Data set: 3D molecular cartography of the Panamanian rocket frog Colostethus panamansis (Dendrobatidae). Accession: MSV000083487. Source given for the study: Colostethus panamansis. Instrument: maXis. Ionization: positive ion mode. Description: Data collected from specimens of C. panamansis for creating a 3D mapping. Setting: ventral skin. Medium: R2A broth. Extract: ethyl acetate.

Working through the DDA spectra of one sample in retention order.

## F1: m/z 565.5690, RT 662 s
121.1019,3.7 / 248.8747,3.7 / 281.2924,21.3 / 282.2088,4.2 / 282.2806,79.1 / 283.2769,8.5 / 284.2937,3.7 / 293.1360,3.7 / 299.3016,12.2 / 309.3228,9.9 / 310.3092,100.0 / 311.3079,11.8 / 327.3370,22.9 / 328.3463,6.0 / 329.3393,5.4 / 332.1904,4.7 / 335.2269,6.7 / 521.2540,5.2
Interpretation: Likely formula C36H72N2O2 ([M+H]+, ion C36H73N2O2+). Estimated probability 0.95.
Structure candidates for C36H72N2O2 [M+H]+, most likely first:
- 54% N-[2-(hexadecanoylamino)ethyl]octadecanamide, CCCCCCCCCCCCCCCCCC(=O)NCCNC(=O)CCCCCCCCCCCCCCC
- 46% other
Assigned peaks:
- 327.3370 C20H43N2O+
- 311.3079 C19H39N2O+
- 310.3092 C20H40NO+
- 309.3228 C20H41N2+
- 283.2769 C17H35N2O+
- 282.2806 C18H36NO+
- 281.2924 C18H37N2+

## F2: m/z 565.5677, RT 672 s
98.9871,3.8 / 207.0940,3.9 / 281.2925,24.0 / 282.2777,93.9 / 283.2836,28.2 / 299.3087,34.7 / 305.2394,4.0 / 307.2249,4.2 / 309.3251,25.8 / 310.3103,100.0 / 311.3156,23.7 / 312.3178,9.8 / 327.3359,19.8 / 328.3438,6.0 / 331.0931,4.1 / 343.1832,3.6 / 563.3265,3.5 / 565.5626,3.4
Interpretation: Likely formula C36H72N2O2 ([M+H]+, ion C36H73N2O2+). Estimated probability 0.96.
Structure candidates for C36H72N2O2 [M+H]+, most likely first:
- 55% N-[2-(hexadecanoylamino)ethyl]octadecanamide, CCCCCCCCCCCCCCCCCC(=O)NCCNC(=O)CCCCCCCCCCCCCCC
- 45% other
Assigned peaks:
- 565.5626 C36H73N2O2+ precursor
- 327.3359 C20H43N2O+
- 310.3103 C20H40NO+
- 309.3251 C20H41N2+
- 299.3087 C18H39N2O+
- 282.2777 C18H36NO+
- 281.2925 C18H37N2+

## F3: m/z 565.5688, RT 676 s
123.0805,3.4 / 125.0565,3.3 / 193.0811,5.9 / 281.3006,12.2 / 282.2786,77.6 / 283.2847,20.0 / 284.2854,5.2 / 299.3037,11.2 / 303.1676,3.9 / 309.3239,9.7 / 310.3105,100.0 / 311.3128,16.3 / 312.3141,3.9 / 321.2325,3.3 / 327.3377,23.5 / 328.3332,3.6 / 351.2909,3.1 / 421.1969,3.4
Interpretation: Likely formula C36H72N2O2 ([M+H]+, ion C36H73N2O2+). Estimated probability 0.96.
Structure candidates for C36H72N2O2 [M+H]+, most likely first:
- 55% N-[2-(hexadecanoylamino)ethyl]octadecanamide, CCCCCCCCCCCCCCCCCC(=O)NCCNC(=O)CCCCCCCCCCCCCCC
- 45% other
Assigned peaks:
- 327.3377 C20H43N2O+
- 310.3105 C20H40NO+
- 309.3239 C20H41N2+
- 299.3037 C18H39N2O+
- 282.2786 C18H36NO+

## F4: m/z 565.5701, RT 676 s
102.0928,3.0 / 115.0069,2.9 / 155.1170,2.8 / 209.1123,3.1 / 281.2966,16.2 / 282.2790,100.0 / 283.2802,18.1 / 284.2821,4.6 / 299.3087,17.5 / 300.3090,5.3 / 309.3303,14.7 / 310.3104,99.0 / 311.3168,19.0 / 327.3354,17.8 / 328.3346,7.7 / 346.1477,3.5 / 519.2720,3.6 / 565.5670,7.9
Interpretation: Likely formula C36H72N2O2 ([M+H]+, ion C36H73N2O2+). Estimated probability 0.97.
Structure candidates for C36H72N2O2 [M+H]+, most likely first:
- 55% N-[2-(hexadecanoylamino)ethyl]octadecanamide, CCCCCCCCCCCCCCCCCC(=O)NCCNC(=O)CCCCCCCCCCCCCCC
- 45% other
Assigned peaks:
- 565.5670 C36H73N2O2+ precursor
- 327.3354 C20H43N2O+
- 310.3104 C20H40NO+
- 299.3087 C18H39N2O+
- 282.2790 C18H36NO+
- 281.2966 C18H37N2+

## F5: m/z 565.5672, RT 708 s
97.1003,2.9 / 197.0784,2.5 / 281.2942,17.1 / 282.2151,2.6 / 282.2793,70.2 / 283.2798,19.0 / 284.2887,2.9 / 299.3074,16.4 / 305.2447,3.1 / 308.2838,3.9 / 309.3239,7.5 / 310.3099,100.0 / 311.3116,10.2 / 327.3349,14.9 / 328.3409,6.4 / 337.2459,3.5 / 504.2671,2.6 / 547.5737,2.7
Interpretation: Likely formula C36H72N2O2 ([M+H]+, ion C36H73N2O2+). Estimated probability 0.96.
Structure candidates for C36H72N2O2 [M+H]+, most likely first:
- 55% N-[2-(hexadecanoylamino)ethyl]octadecanamide, CCCCCCCCCCCCCCCCCC(=O)NCCNC(=O)CCCCCCCCCCCCCCC
- 45% other
Assigned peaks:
- 327.3349 C20H43N2O+
- 310.3099 C20H40NO+
- 309.3239 C20H41N2+
- 299.3074 C18H39N2O+
- 282.2793 C18H36NO+
- 281.2942 C18H37N2+

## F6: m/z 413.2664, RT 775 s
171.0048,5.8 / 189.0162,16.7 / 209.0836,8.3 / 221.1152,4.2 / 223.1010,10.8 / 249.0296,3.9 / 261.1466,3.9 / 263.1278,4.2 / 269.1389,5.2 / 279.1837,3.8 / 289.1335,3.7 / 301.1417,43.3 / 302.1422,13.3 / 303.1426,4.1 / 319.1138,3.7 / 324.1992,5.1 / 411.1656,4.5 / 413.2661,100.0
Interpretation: Likely formula C24H38O4 ([M+Na]+, ion C24H38NaO4+). Estimated probability 0.92.
Structure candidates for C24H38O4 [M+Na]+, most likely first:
- 30% Dioctyl Phthalate, CCCCCCCCOC(=O)c1ccccc1C(=O)OCCCCCCCC
- 13% Diisooctyl phthalate, CC(C)CCCCCOC(=O)c1ccccc1C(=O)OCCCCCC(C)C
- 6% CCCCCCC(C)OC(=O)c1ccccc1C(=O)OC(C)CCCCCC
- 5% 2-O-(2-ethylhexyl) 1-O-octyl benzene-1,2-dicarboxylate, CCCCCCCCOC(=O)c1ccccc1C(=O)OCC(CC)CCCC
- 46% other
Assigned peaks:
- 413.2661 C24H38NaO4+ precursor
- 301.1417 C16H22NaO4+

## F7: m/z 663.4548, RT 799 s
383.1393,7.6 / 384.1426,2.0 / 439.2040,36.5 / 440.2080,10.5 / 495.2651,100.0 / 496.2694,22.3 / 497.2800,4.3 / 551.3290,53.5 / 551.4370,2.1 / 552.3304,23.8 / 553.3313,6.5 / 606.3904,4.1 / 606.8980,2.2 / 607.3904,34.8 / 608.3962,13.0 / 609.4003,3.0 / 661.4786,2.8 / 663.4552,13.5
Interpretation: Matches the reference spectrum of Tris(2,4-di-tert-butylphenyl)phosphate. Formula C42H63O4P, ion [M+H]+, structure CC(C)(C)c1ccc(OP(=O)(Oc2ccc(C(C)(C)C)cc2C(C)(C)C)Oc2ccc(C(C)(C)C)cc2C(C)(C)C)c(C(C)(C)C)c1.
Assigned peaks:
- 663.4552 C42H64O4P+ precursor
- 607.3904 C38H56O4P+ (C4H8 lost)
- 551.3290 C34H48O4P+
- 495.2651 C30H40O4P+
- 439.2040 C26H32O4P+
- 383.1393 C22H24O4P+

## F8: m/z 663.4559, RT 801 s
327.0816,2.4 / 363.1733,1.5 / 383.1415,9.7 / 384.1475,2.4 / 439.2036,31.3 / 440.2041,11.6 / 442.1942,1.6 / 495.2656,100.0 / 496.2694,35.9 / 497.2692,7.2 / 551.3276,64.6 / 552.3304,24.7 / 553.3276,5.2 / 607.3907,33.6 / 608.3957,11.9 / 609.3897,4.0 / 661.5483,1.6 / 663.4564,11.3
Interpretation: Tris(2,4-di-tert-butylphenyl)phosphate, C42H63O4P, [M+H]+, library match (level 2). SMILES CC(C)(C)c1cc(C(C)(C)C)ccc1OP(=O)(Oc1ccc(C(C)(C)C)cc1C(C)(C)C)Oc1ccc(C(C)(C)C)cc1C(C)(C)C.
Assigned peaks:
- 663.4564 C42H64O4P+ precursor
- 607.3907 C38H56O4P+ (C4H8 lost)
- 551.3276 C34H48O4P+
- 495.2656 C30H40O4P+
- 439.2036 C26H32O4P+
- 383.1415 C22H24O4P+
